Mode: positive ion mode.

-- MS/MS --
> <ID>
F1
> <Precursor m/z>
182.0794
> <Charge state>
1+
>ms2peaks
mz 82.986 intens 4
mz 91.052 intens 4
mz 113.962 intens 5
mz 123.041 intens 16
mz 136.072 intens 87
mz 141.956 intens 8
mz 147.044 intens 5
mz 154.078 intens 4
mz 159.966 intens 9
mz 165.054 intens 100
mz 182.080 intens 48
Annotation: Tyrosine, C9H11NO3, [M+H]+, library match (level 2). SMILES NC(Cc1ccc(O)cc1)C(=O)O. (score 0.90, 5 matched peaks). Eluted at 0.4 min.

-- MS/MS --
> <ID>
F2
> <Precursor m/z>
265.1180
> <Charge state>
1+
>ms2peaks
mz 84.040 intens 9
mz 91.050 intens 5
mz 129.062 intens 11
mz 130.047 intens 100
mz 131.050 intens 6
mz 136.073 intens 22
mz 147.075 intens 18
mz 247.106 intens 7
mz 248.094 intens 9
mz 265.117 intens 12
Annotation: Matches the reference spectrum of Phenylacetylglutamine. Formula C13H16N2O4, ion [M+H]+, structure NC(=O)CCC(NC(=O)Cc1ccccc1)C(=O)O. Compound class: Carboxylic acids and derivatives. Eluted at 2.2 min.

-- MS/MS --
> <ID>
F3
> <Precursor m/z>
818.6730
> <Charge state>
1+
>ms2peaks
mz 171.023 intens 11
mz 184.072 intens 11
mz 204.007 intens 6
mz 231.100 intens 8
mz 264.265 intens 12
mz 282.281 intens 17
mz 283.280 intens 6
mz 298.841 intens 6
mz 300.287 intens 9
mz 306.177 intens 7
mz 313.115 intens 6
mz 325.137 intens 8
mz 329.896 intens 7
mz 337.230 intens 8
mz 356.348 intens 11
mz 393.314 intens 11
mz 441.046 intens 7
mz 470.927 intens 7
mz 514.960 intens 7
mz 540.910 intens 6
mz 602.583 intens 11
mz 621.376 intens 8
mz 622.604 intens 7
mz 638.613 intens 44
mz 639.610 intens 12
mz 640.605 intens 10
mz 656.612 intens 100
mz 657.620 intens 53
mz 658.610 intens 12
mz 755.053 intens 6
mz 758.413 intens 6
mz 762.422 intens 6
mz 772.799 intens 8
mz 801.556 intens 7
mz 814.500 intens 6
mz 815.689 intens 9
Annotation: Likely formula C46H91NO10 ([M+H]+, ion C46H92NO10+). (p = 0.92). Eluted at 5.9 min.

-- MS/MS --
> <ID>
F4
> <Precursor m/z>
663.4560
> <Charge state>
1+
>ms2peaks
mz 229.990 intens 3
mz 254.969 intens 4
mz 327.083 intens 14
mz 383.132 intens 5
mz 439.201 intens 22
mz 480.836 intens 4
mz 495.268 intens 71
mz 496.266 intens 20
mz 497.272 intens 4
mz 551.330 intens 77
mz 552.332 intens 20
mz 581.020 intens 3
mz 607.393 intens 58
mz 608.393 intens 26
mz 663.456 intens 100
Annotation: Formula C42H63O4P, ion [M+H]+. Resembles Tris(2,4-di-tert-butylphenyl)phosphate (CC(C)(C)c1cc(C(C)(C)C)ccc1OP(=O)(Oc1ccc(C(C)(C)C)cc1C(C)(C)C)Oc1ccc(C(C)(C)C)cc1C(C)(C)C) but not peak for peak; possibly an isomer. (Organic acids and derivatives > Organic phosphoric acids and derivatives). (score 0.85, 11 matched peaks). Eluted at 6.3 min.

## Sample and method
Species: Homo sapiens
Acquired on: maXis
Clinical group: healthy
Material: urine
Dataset: DrugMetabolism
